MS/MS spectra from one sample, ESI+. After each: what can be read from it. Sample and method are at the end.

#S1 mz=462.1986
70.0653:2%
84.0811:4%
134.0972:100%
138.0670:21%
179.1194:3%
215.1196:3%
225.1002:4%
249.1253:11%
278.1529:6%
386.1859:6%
Unassigned. Elutes at 2.5 min.

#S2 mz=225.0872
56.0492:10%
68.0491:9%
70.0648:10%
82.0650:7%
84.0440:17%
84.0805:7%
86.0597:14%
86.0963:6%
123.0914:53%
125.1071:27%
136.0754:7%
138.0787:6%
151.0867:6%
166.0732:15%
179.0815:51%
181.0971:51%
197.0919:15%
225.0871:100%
Composition C10H13N2O4+; not identified further. Confidence 0.99. Elutes at 2.3 min.
Peak formulas, by exact mass: m/z 225.0871 precursor | m/z 197.0919 C9H13N2O3+ loss of CO | m/z 181.0971 C9H13N2O2+ loss of CO2 | m/z 179.0815 C9H11N2O2+ loss of CH2O2 | m/z 166.0732 C8H10N2O2+• | m/z 151.0867 C8H11N2O+ loss of C2H2O3 | m/z 138.0787 C7H10N2O+• | m/z 136.0754 C8H10NO+ loss of C2H3NO3 | m/z 125.1071 C7H13N2+ loss of C3O4 | m/z 123.0914 C7H11N2+ | m/z 86.0597 C4H8NO+ | m/z 84.0805 C5H10N+ | m/z 84.0440 C4H6NO+ | m/z 82.0650 C5H8N+ | m/z 70.0648 C4H8N+ | m/z 68.0491 C4H6N+ | m/z 56.0492 C3H6N+

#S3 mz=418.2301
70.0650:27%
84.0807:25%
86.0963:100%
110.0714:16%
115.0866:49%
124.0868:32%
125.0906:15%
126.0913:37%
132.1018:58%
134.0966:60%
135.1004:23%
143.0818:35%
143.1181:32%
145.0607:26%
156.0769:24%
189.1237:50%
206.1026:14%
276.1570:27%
Ion C17H32N5O7+, likely [M+H]+ of C17H31N5O7; structure open. Likely class: Polypeptides. Confidence 0.93. Elutes at 2.3 min.
Peak formulas, by exact mass: m/z 189.1237 C8H17N2O3+ | m/z 156.0769 C6H10N3O2+ | m/z 145.0607 C5H9N2O3+ | m/z 143.1181 C7H15N2O+ | m/z 143.0818 C6H11N2O2+ | m/z 134.0966 C9H12N+ | m/z 132.1018 C6H14NO2+ | m/z 126.0913 C7H12NO+ | m/z 124.0868 C6H10N3+ | m/z 115.0866 C5H11N2O+ | m/z 110.0714 C5H8N3+ | m/z 86.0963 C5H12N+ | m/z 84.0807 C5H10N+ | m/z 70.0650 C4H8N+

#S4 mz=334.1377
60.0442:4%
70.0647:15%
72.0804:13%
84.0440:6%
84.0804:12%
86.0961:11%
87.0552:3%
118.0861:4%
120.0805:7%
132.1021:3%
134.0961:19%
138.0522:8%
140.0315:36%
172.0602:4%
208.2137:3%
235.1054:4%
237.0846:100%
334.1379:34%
Ion C14H21N3NaO5+, likely [M+Na]+ of C14H21N3O5; structure open. Likely class: Polypeptides. Confidence 0.98. Elutes at 2.3 min.
Peak formulas, by exact mass: m/z 334.1379 precursor | m/z 237.0846 C9H14N2NaO4+ loss of C5H7NO | m/z 235.1054 C10H16N2NaO3+ loss of C4H5NO2 | m/z 140.0315 C4H7NNaO3+ | m/z 138.0522 C5H9NNaO2+ | m/z 134.0961 C9H12N+ | m/z 120.0805 C8H10N+ | m/z 118.0861 C5H12NO2+ | m/z 86.0961 C5H12N+ | m/z 84.0804 C5H10N+ | m/z 84.0440 C4H6NO+ | m/z 72.0804 C4H10N+ | m/z 70.0647 C4H8N+
Possible structures for C14H21N3O5 [M+Na]+ (probability): CC(=O)NCC(=O)N1CCCC1C(=O)N1CCCC1C(=O)O (in silico) (0.15) | CC(NC=O)C(=O)N1CCCC1C(=O)N1CCCC1C(=O)O (in silico) (0.04) | not listed (0.81)

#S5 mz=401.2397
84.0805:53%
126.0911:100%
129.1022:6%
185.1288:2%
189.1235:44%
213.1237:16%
Ion C18H33N4O6+, likely [M+H]+ of C18H32N4O6; structure open. Likely class: Carboxylic acids and derivatives. Confidence 1.00. Elutes at 2.3 min.
Peak formulas, by exact mass: m/z 213.1237 C10H17N2O3+ | m/z 189.1235 C8H17N2O3+ | m/z 129.1022 C6H13N2O+ | m/z 126.0911 C7H12NO+ | m/z 84.0805 C5H10N+
Possible structures for C18H32N4O6 [M+H]+ (probability): CC(=O)NCCCCC(NC(=O)C(CCCCNC(C)=O)NC(C)=O)C(=O)O (0.43) | not listed (0.57)

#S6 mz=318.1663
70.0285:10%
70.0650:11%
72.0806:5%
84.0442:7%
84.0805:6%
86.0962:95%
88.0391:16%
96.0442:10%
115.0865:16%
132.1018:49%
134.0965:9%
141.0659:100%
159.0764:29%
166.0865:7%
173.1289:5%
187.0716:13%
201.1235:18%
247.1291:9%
Ion C13H24N3O6+, likely [M+H]+ of C13H23N3O6; structure open. Confidence 0.98. Elutes at 2.4 min.
Peak formulas, by exact mass: m/z 247.1291 C10H19N2O5+ loss of C3H5NO | m/z 201.1235 C9H17N2O3+ | m/z 187.0716 C7H11N2O4+ | m/z 173.1289 C8H17N2O2+ | m/z 166.0865 C9H12NO2+ | m/z 159.0764 C6H11N2O3+ | m/z 141.0659 C6H9N2O2+ | m/z 134.0965 C9H12N+ | m/z 132.1018 C6H14NO2+ | m/z 115.0865 C5H11N2O+ | m/z 96.0442 C5H6NO+ | m/z 88.0391 C3H6NO2+ | m/z 86.0962 C5H12N+ | m/z 84.0805 C5H10N+ | m/z 84.0442 C4H6NO+ | m/z 72.0806 C4H10N+ | m/z 70.0650 C4H8N+ | m/z 70.0285 C3H4NO+

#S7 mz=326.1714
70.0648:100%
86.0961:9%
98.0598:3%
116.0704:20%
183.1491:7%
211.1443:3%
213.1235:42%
Best ion formula, uncertain: C15H24N3O5+. This ion alone may not settle the call. Confidence 0.81. Elutes at 2.4 min.
Peak formulas, by exact mass: m/z 213.1235 C10H17N2O3+ | m/z 183.1491 C10H19N2O+ | m/z 116.0704 C5H10NO2+ | m/z 86.0961 C5H12N+ | m/z 70.0648 C4H8N+

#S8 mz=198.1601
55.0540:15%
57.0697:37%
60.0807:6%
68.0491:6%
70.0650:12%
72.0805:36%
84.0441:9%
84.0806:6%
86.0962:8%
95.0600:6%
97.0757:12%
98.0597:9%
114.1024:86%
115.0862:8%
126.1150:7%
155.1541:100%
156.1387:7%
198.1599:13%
Composition C10H20N3O+; not identified further. This ion alone may not settle the call. Confidence 0.98. Elutes at 2.5 min.
Peak formulas, by exact mass: m/z 198.1599 precursor | m/z 156.1387 C9H18NO+ loss of CH2N2 | m/z 155.1541 C9H19N2+ loss of HNCO | m/z 115.0862 C5H11N2O+ loss of C5H9N | m/z 114.1024 C5H12N3+ loss of C5H8O | m/z 98.0597 C5H8NO+ | m/z 97.0757 C5H9N2+ | m/z 95.0600 C5H7N2+ | m/z 86.0962 C5H12N+ | m/z 84.0806 C5H10N+ | m/z 84.0441 C4H6NO+ | m/z 72.0805 C4H10N+ | m/z 70.0650 C4H8N+ | m/z 68.0491 C4H6N+ | m/z 60.0807 C3H10N+ | m/z 57.0697 C4H9+ | m/z 55.0540 C4H7+

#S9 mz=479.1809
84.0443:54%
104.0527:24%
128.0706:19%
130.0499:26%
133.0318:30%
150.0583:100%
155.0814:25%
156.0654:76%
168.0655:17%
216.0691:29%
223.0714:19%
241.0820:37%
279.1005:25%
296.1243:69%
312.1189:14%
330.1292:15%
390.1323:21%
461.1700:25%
Ion C18H31N4O9S+, likely [M+H]+ of C18H30N4O9S; structure open. Likely class: Carboxylic acids and derivatives. Confidence 0.99. Elutes at 2.4 min.
Peak formulas, by exact mass: m/z 461.1700 C18H29N4O8S+ loss of H2O | m/z 390.1323 C15H24N3O7S+ loss of C3H7NO2 | m/z 330.1292 C13H20N3O7+ | m/z 312.1189 C13H18N3O6+ | m/z 296.1243 C13H18N3O5+ | m/z 279.1005 C10H19N2O5S+ | m/z 241.0820 C10H13N2O5+ | m/z 223.0714 C10H11N2O4+ | m/z 216.0691 C9H14NO3S+ | m/z 168.0655 C8H10NO3+ | m/z 156.0654 C7H10NO3+ | m/z 155.0814 C7H11N2O2+ | m/z 150.0583 C5H12NO2S+ | m/z 133.0318 C5H9O2S+ | m/z 130.0499 C5H8NO3+ | m/z 128.0706 C6H10NO2+ | m/z 104.0527 C4H10NS+ | m/z 84.0443 C4H6NO+
Possible structures for C18H30N4O9S [M+H]+ (probability): CSCCC(NC(=O)CCC(NC(=O)C(N)CCC(=O)NC(C)C(=O)O)C(=O)O)C(=O)O (in silico) (0.08) | CSCCC(NC(=O)CCC(N)C(=O)NC(CCC(=O)NC(C)C(=O)O)C(=O)O)C(=O)O (in silico) (0.05) | not listed (0.87)

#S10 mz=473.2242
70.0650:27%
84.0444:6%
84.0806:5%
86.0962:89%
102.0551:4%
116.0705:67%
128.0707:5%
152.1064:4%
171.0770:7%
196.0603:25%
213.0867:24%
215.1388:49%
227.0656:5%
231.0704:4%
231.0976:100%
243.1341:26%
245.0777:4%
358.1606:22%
Ion C20H33N4O9+, likely [M+H]+ of C20H32N4O9; structure open. Likely class: Polypeptides. Confidence 1.00. Elutes at 2.3 min.
Peak formulas, by exact mass: m/z 358.1606 C15H24N3O7+ | m/z 243.1341 C11H19N2O4+ | m/z 231.0976 C9H15N2O5+ | m/z 227.0656 C9H11N2O5+ | m/z 215.1388 C10H19N2O3+ | m/z 213.0867 C9H13N2O4+ | m/z 196.0603 C9H10NO4+ | m/z 171.0770 C7H11N2O3+ | m/z 128.0707 C6H10NO2+ | m/z 116.0705 C5H10NO2+ | m/z 102.0551 C4H8NO2+ | m/z 86.0962 C5H12N+ | m/z 84.0806 C5H10N+ | m/z 84.0444 C4H6NO+ | m/z 70.0650 C4H8N+
Possible structures for C20H32N4O9 [M+H]+ (probability): CC(C)CC(N)C(=O)NC(CCC(=O)O)C(=O)NC(CC(=O)O)C(=O)N1CCCC1C(=O)O (in silico) (0.09) | CCC(C)C(N)C(=O)NC(CCC(=O)O)C(=O)NC(CC(=O)O)C(=O)N1CCCC1C(=O)O (in silico) (0.07) | not listed (0.84)

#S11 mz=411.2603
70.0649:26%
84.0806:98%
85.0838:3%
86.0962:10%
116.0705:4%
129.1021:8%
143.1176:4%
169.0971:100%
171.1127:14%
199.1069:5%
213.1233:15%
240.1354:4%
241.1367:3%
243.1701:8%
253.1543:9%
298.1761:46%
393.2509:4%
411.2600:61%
Composition C20H35N4O5+; not identified further. Confidence 0.98. Elutes at 2.3 min.
Peak formulas, by exact mass: m/z 411.2600 precursor | m/z 298.1761 C14H24N3O4+ | m/z 253.1543 C13H21N2O3+ | m/z 243.1701 C12H23N2O3+ | m/z 213.1233 C10H17N2O3+ | m/z 199.1069 C9H15N2O3+ | m/z 171.1127 C8H15N2O2+ | m/z 169.0971 C8H13N2O2+ | m/z 129.1021 C6H13N2O+ | m/z 116.0705 C5H10NO2+ | m/z 86.0962 C5H12N+ | m/z 84.0806 C5H10N+ | m/z 70.0649 C4H8N+

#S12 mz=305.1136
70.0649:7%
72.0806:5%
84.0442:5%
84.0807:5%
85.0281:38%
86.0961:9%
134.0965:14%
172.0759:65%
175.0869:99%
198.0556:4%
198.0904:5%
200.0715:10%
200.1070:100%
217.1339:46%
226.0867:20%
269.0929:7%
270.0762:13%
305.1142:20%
Best ion formula, uncertain: C15H17N2O5+. Confidence 0.51. Elutes at 2.4 min.
Peak formulas, by exact mass: m/z 305.1142 precursor | m/z 270.0762 C15H12NO4+ loss of H2O + NH3 | m/z 226.0867 C14H12NO2+ loss of CH5NO3 | m/z 217.1339 C13H17N2O+ loss of C2O4 | m/z 200.1070 C13H14NO+ | m/z 198.0904 C13H12NO+ | m/z 198.0556 C12H8NO2+ | m/z 175.0869 C10H11N2O+ | m/z 172.0759 C11H10NO+ | m/z 134.0965 C9H12N+ | m/z 86.0961 C5H12N+ | m/z 85.0281 C4H5O2+ | m/z 84.0807 C5H10N+ | m/z 84.0442 C4H6NO+ | m/z 72.0806 C4H10N+ | m/z 70.0649 C4H8N+

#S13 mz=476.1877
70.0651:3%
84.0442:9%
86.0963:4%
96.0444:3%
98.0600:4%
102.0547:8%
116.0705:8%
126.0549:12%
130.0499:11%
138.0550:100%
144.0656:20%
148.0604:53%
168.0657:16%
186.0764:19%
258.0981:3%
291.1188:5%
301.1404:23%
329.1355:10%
Putatively (anNAM)-Ae (C19H29N3O11, [M+H]+): CC(=O)NC1C2OCC(O2)C(O)C1OC(C)C(=O)NC(C)C(=O)NC(CCC(=O)O)C(=O)O Isomers are not excluded. (Carboxylic acids and derivatives). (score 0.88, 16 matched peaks). Elutes at 2.3 min.
Peak formulas, by exact mass: m/z 186.0764 C8H12NO4+ from *C1C(O)C2COC(O2)C1NC(C)=O | m/z 168.0657 C8H10NO3+ | m/z 148.0604 C5H10NO4+ from *NC(CCC(=O)O)C(=O)O | m/z 144.0656 C6H10NO3+ | m/z 138.0550 C7H8NO2+ | m/z 130.0499 C5H8NO3+ | m/z 126.0549 C6H8NO2+ | m/z 116.0705 C5H10NO2+ | m/z 102.0547 C4H8NO2+ | m/z 98.0600 C5H8NO+

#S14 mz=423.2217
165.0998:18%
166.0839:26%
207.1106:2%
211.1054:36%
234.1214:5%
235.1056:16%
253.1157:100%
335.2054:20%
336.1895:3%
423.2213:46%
Ion C18H32N4NaO6+, likely [M+Na]+ of C18H32N4O6; structure open. Confidence 1.00. Elutes at 2.3 min.
Peak formulas, by exact mass: m/z 423.2213 precursor | m/z 335.2054 C15H28N4NaO3+ loss of C3H4O3 | m/z 253.1157 C10H18N2NaO4+ | m/z 235.1056 C10H16N2NaO3+ | m/z 234.1214 C10H17N3NaO2+ | m/z 211.1054 C8H16N2NaO3+ | m/z 166.0839 C7H13NNaO2+ | m/z 165.0998 C7H14N2NaO+
Possible structures for C18H32N4O6 [M+Na]+ (probability): CC(=O)NCCCCC(NC(=O)C(CCCCNC(C)=O)NC(C)=O)C(=O)O (0.45) | not listed (0.55)

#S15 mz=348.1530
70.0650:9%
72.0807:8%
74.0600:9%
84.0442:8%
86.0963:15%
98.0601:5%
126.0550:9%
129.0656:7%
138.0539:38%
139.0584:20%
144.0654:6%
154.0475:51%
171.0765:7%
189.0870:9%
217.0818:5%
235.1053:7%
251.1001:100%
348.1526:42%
Ion C15H23N3NaO5+, likely [M+Na]+ of C15H23N3O5; structure open. Confidence 0.94. Elutes at 2.3 min.
Peak formulas, by exact mass: m/z 348.1526 precursor | m/z 251.1001 C10H16N2NaO4+ loss of C5H7NO | m/z 235.1053 C10H16N2NaO3+ | m/z 217.0818 C8H13N2O5+ | m/z 189.0870 C7H13N2O4+ | m/z 171.0765 C7H11N2O3+ | m/z 154.0475 C5H9NNaO3+ | m/z 144.0654 C6H10NO3+ | m/z 138.0539 C7H8NO2+ | m/z 129.0656 C5H9N2O2+ | m/z 126.0550 C6H8NO2+ | m/z 98.0601 C5H8NO+ | m/z 86.0963 C5H12N+ | m/z 84.0442 C4H6NO+ | m/z 74.0600 C3H8NO+ | m/z 72.0807 C4H10N+ | m/z 70.0650 C4H8N+
Possible structures for C15H23N3O5 [M+Na]+ (probability): O=C(O)C1CCCN1C(=O)C1CCCN1C(=O)C1CC(O)CN1 (0.17) | CC(=O)NC(C)C(=O)N1CCCC1C(=O)N1CCCC1C(=O)O (in silico) (0.05) | not listed (0.78)

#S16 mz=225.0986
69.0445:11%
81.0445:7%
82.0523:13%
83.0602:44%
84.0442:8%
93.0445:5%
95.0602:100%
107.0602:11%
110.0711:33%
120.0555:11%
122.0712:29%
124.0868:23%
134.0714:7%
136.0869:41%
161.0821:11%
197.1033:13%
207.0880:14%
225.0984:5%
Ion C9H13N4O3+, likely [M+H]+ of C9H12N4O3; structure open. Likely class: Carboxylic acids and derivatives. Confidence 0.90. Elutes at 2.4 min.
Peak formulas, by exact mass: m/z 225.0984 precursor | m/z 207.0880 C9H11N4O2+ loss of H2O | m/z 197.1033 C8H13N4O2+ loss of CO | m/z 161.0821 C8H9N4+ loss of CH2O2 + H2O | m/z 136.0869 C7H10N3+ loss of C2H3NO3 | m/z 134.0714 C7H8N3+ loss of C2H5NO3 | m/z 124.0868 C6H10N3+ | m/z 122.0712 C6H8N3+ | m/z 120.0555 C6H6N3+ | m/z 110.0711 C5H8N3+ | m/z 107.0602 C6H7N2+ | m/z 95.0602 C5H7N2+ | m/z 93.0445 C5H5N2+ | m/z 84.0442 C4H6NO+ | m/z 83.0602 C4H7N2+ | m/z 81.0445 C4H5N2+ | m/z 69.0445 C3H5N2+

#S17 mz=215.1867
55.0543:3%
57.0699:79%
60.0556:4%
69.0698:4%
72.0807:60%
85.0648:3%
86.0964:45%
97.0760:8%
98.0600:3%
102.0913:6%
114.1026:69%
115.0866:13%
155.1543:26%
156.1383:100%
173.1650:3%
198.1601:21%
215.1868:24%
Ion C10H23N4O+, likely [M+H]+ of C10H22N4O; structure open. Confidence 0.97. Elutes at 2.5 min.
Peak formulas, by exact mass: m/z 215.1868 precursor | m/z 198.1601 C10H20N3O+ loss of NH3 | m/z 156.1383 C9H18NO+ loss of CH5N3 | m/z 155.1543 C9H19N2+ loss of CH4N2O | m/z 115.0866 C5H11N2O+ | m/z 114.1026 C5H12N3+ | m/z 102.0913 C5H12NO+ | m/z 97.0760 C5H9N2+ | m/z 86.0964 C5H12N+ | m/z 72.0807 C4H10N+ | m/z 57.0699 C4H9+
Possible structures for C10H22N4O [M+H]+ (probability): CC(C)CC(=O)NCCCCNC(=N)N (in silico) (0.10) | N-[4-(diaminomethylideneamino)butyl]pentanamide, CCCCC(=O)NCCCCNC(=N)N (in silico) (0.03) | not listed (0.87)

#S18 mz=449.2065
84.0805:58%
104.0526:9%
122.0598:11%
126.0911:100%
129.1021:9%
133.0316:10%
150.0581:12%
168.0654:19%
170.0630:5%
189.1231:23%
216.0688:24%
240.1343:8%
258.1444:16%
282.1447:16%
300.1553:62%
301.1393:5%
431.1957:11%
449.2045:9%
Ion C18H33N4O7S+, likely [M+H]+ of C18H32N4O7S; structure open. Likely class: Carboxylic acids and derivatives. Confidence 0.99. Elutes at 2.5 min.
Peak formulas, by exact mass: m/z 449.2045 precursor | m/z 431.1957 C18H31N4O6S+ loss of H2O | m/z 301.1393 C13H21N2O6+ | m/z 300.1553 C13H22N3O5+ | m/z 282.1447 C13H20N3O4+ | m/z 258.1444 C11H20N3O4+ | m/z 240.1343 C11H18N3O3+ | m/z 216.0688 C9H14NO3S+ | m/z 189.1231 C8H17N2O3+ | m/z 170.0630 C8H12NOS+ | m/z 168.0654 C8H10NO3+ | m/z 150.0581 C5H12NO2S+ | m/z 133.0316 C5H9O2S+ | m/z 129.1021 C6H13N2O+ | m/z 126.0911 C7H12NO+ | m/z 122.0598 C7H8NO+ | m/z 104.0526 C4H10NS+ | m/z 84.0805 C5H10N+
Possible structures for C18H32N4O7S [M+H]+ (probability): CSCCC(NC(=O)CCC(N)C(=O)NC(CCCCNC(C)=O)C(=O)O)C(=O)O (in silico) (0.13) | not listed (0.87)

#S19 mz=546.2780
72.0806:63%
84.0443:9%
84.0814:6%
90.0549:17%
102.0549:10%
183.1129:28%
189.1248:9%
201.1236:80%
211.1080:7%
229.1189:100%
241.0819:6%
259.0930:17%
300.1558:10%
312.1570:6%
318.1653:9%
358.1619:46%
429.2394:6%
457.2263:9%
Ion C23H40N5O10+, likely [M+H]+ of C23H39N5O10; structure open. Likely class: Carboxylic acids and derivatives. Confidence 0.99. Elutes at 2.2 min.
Peak formulas, by exact mass: m/z 318.1653 C13H24N3O6+ | m/z 300.1558 C13H22N3O5+ | m/z 259.0930 C10H15N2O6+ | m/z 241.0819 C10H13N2O5+ | m/z 229.1189 C10H17N2O4+ | m/z 211.1080 C10H15N2O3+ | m/z 201.1236 C9H17N2O3+ | m/z 183.1129 C9H15N2O2+ | m/z 102.0549 C4H8NO2+ | m/z 90.0549 C3H8NO2+ | m/z 84.0814 C5H10N+ | m/z 84.0443 C4H6NO+ | m/z 72.0806 C4H10N+

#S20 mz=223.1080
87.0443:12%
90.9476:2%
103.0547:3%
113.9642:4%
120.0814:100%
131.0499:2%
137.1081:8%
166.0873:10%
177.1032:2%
[M+H]+ of C11H14N2O3: Glycyl-phenylalanine, NCC(=O)NC(Cc1ccccc1)C(=O)O, or an isomer much like it. Likely class: Carboxylic acids and derivatives. Confidence 0.90. Elutes at 2.5 min.
Peak formulas, by exact mass: m/z 137.1081 C8H13N2+ loss of C3H2O3 | m/z 120.0814 C8H10N+ | m/z 87.0443 C4H7O2+
Possible structures for C11H14N2O3 [M+H]+ (probability): Glycyl-phenylalanine, NCC(=O)NC(Cc1ccccc1)C(=O)O (0.90) | not listed (0.10)

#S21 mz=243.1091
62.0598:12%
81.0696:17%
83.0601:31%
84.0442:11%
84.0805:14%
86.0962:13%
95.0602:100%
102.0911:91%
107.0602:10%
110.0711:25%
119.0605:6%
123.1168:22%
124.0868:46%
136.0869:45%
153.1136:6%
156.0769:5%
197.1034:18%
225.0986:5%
Composition C9H15N4O4+; not identified further. Likely class: Carboxylic acids and derivatives. Confidence 1.00. Elutes at 2.4 min.
Peak formulas, by exact mass: m/z 225.0986 C9H13N4O3+ loss of H2O | m/z 197.1034 C8H13N4O2+ loss of CH2O2 | m/z 156.0769 C6H10N3O2+ loss of C3H5NO2 | m/z 153.1136 C7H13N4+ loss of C2H2O4 | m/z 136.0869 C7H10N3+ | m/z 124.0868 C6H10N3+ | m/z 119.0605 C7H7N2+ | m/z 110.0711 C5H8N3+ | m/z 107.0602 C6H7N2+ | m/z 102.0911 C5H12NO+ | m/z 95.0602 C5H7N2+ | m/z 86.0962 C5H12N+ | m/z 84.0805 C5H10N+ | m/z 84.0442 C4H6NO+ | m/z 83.0601 C4H7N2+ | m/z 81.0696 C6H9+ | m/z 62.0598 C2H8NO+

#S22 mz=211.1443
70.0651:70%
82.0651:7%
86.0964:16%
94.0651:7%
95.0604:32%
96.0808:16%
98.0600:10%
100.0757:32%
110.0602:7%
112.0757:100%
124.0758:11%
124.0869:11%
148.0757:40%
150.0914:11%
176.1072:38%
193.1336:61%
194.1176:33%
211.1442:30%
Ion C11H19N2O2+, likely [M+H]+ of C11H18N2O2; structure open. Confidence 0.92. Elutes at 2.3 min.
Peak formulas, by exact mass: m/z 211.1442 precursor | m/z 194.1176 C11H16NO2+ loss of NH3 | m/z 193.1336 C11H17N2O+ loss of H2O | m/z 176.1072 C11H14NO+ loss of H2O + NH3 | m/z 150.0914 C9H12NO+ loss of C2H7NO | m/z 148.0757 C9H10NO+ loss of C2H9NO | m/z 124.0758 C7H10NO+ loss of C4H9NO | m/z 112.0757 C6H10NO+ loss of C5H9NO | m/z 110.0602 C6H8NO+ | m/z 100.0757 C5H10NO+ | m/z 98.0600 C5H8NO+ | m/z 96.0808 C6H10N+ | m/z 95.0604 C5H7N2+ | m/z 94.0651 C6H8N+ | m/z 86.0964 C5H12N+ | m/z 82.0651 C5H8N+ | m/z 70.0651 C4H8N+

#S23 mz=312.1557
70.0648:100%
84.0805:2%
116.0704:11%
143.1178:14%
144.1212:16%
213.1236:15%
Ion C14H22N3O5+, likely [M+H]+ of C14H21N3O5; structure open. Likely class: Polypeptides. Confidence 0.99. Elutes at 2.3 min.
Peak formulas, by exact mass: m/z 213.1236 C10H17N2O3+ loss of C4H5NO2 | m/z 143.1178 C7H15N2O+ | m/z 116.0704 C5H10NO2+ | m/z 70.0648 C4H8N+
Possible structures for C14H21N3O5 [M+H]+ (probability): CC(=O)NCC(=O)N1CCCC1C(=O)N1CCCC1C(=O)O (in silico) (0.20) | not listed (0.80)

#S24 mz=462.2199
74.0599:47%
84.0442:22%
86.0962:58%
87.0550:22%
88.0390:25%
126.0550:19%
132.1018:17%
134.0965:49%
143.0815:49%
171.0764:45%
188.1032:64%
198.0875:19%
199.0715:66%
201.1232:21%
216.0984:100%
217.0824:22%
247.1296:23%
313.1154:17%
Ion C18H32N5O9+, likely [M+H]+ of C18H31N5O9; structure open. Confidence 1.00. Elutes at 2.3 min.
Peak formulas, by exact mass: m/z 217.0824 C8H13N2O5+ | m/z 216.0984 C8H14N3O4+ | m/z 201.1232 C9H17N2O3+ | m/z 199.0715 C8H11N2O4+ | m/z 198.0875 C8H12N3O3+ | m/z 188.1032 C7H14N3O3+ | m/z 171.0764 C7H11N2O3+ | m/z 143.0815 C6H11N2O2+ | m/z 134.0965 C9H12N+ | m/z 132.1018 C6H14NO2+ | m/z 126.0550 C6H8NO2+ | m/z 88.0390 C3H6NO2+ | m/z 87.0550 C3H7N2O+ | m/z 86.0962 C5H12N+ | m/z 84.0442 C4H6NO+ | m/z 74.0599 C3H8NO+

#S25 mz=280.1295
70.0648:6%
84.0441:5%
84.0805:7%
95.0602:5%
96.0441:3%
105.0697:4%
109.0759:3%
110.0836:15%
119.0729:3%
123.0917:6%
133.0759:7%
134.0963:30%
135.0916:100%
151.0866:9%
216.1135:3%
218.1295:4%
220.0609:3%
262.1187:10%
Level 4: C13H17N3O4 | [M+H]+. Elutes at 2.5 min.
Peak formulas, by exact mass: m/z 262.1187 C13H16N3O3+ loss of H2O | m/z 151.0866 C8H11N2O+ | m/z 135.0916 C8H11N2+ | m/z 134.0963 C9H12N+ | m/z 133.0759 C8H9N2+ | m/z 123.0917 C7H11N2+ | m/z 95.0602 C5H7N2+ | m/z 84.0805 C5H10N+ | m/z 84.0441 C4H6NO+ | m/z 70.0648 C4H8N+

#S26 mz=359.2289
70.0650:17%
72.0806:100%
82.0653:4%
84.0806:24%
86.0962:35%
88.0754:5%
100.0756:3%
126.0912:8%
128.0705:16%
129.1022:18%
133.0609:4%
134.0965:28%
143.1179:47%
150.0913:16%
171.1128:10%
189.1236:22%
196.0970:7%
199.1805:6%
Ion C16H31N4O5+, likely [M+H]+ of C16H30N4O5; structure open. Likely class: Polypeptides. Confidence 0.94. Elutes at 2.3 min.
Peak formulas, by exact mass: m/z 199.1805 C11H23N2O+ | m/z 196.0970 C10H14NO3+ | m/z 189.1236 C8H17N2O3+ | m/z 171.1128 C8H15N2O2+ | m/z 150.0913 C9H12NO+ | m/z 143.1179 C7H15N2O+ | m/z 134.0965 C9H12N+ | m/z 133.0609 C4H9N2O3+ | m/z 129.1022 C6H13N2O+ | m/z 128.0705 C6H10NO2+ | m/z 126.0912 C7H12NO+ | m/z 88.0754 C4H10NO+ | m/z 86.0962 C5H12N+ | m/z 84.0806 C5H10N+ | m/z 82.0653 C5H8N+ | m/z 72.0806 C4H10N+ | m/z 70.0650 C4H8N+
Possible structures for C16H30N4O5 [M+H]+ (probability): CCC(C)C(N)C(=O)NCC(=O)NC(C(=O)NC(C)C(=O)O)C(C)C (in silico) (0.15) | CC(C)CC(N)C(=O)NCC(=O)NC(C(=O)NC(C)C(=O)O)C(C)C (in silico) (0.03) | not listed (0.82)

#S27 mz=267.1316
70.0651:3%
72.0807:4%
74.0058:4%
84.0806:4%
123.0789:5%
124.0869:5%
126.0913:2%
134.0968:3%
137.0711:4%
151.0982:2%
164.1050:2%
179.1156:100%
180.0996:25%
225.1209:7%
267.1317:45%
Ion C11H20N2NaO4+, likely [M+Na]+ of C11H20N2O4; structure open. Likely class: Carboxylic acids and derivatives. Confidence 0.98. Elutes at 2.3 min.
Peak formulas, by exact mass: m/z 267.1317 precursor | m/z 225.1209 C9H18N2NaO3+ loss of C2H2O | m/z 180.0996 C8H15NNaO2+ loss of C3H5NO2 | m/z 179.1156 C8H16N2NaO+ loss of C3H4O3 | m/z 137.0711 C7H9N2O+
Possible structures for C11H20N2O4 [M+Na]+ (probability): CC(=O)NCCCCCC(NC(C)=O)C(=O)O (in silico) (0.08) | CC(=O)NC(CCCCN(C)C(C)=O)C(=O)O (in silico) (0.07) | not listed (0.85)

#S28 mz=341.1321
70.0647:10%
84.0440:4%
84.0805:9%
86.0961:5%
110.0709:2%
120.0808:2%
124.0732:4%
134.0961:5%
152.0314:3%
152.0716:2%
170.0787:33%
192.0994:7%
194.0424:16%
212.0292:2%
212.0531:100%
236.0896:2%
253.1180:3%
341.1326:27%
Ion C13H22N2NaO7+, likely [M+Na]+ of C13H22N2O7; structure open. Likely class: Carboxylic acids and derivatives. Confidence 0.96. Elutes at 2.5 min.
Peak formulas, by exact mass: m/z 341.1326 precursor | m/z 212.0531 C7H11NNaO5+ | m/z 194.0424 C7H9NNaO4+ | m/z 192.0994 C9H15NNaO2+ | m/z 170.0787 C6H13NNaO3+ | m/z 134.0961 C9H12N+ | m/z 86.0961 C5H12N+ | m/z 84.0805 C5H10N+ | m/z 84.0440 C4H6NO+ | m/z 70.0647 C4H8N+

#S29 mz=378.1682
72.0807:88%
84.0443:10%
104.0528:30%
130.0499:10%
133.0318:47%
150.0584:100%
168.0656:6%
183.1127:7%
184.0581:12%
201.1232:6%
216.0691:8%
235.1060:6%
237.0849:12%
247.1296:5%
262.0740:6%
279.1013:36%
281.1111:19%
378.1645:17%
Ion C15H28N3O6S+, likely [M+H]+ of C15H27N3O6S; structure open. Likely class: Carboxylic acids and derivatives. Confidence 0.93. Elutes at 2.4 min.
Peak formulas, by exact mass: m/z 378.1645 precursor | m/z 279.1013 C10H19N2O5S+ loss of C5H9NO | m/z 262.0740 C10H16NO5S+ | m/z 247.1296 C10H19N2O5+ | m/z 216.0691 C9H14NO3S+ | m/z 201.1232 C9H17N2O3+ | m/z 183.1127 C9H15N2O2+ | m/z 168.0656 C8H10NO3+ | m/z 150.0584 C5H12NO2S+ | m/z 133.0318 C5H9O2S+ | m/z 130.0499 C5H8NO3+ | m/z 104.0528 C4H10NS+ | m/z 84.0443 C4H6NO+ | m/z 72.0807 C4H10N+
Possible structures for C15H27N3O6S [M+H]+ (probability): CSCCC(NC(=O)CCC(NC(=O)C(N)C(C)C)C(=O)O)C(=O)O (in silico) (0.22) | not listed (0.78)

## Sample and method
Sample origin: Amycolatopsis japonicum
Instrument: Orbitrap ID-X
Preparation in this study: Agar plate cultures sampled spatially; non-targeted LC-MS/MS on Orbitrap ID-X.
Sample: genotype: EDDS gene deletion mutant; setting: agar plate
Project: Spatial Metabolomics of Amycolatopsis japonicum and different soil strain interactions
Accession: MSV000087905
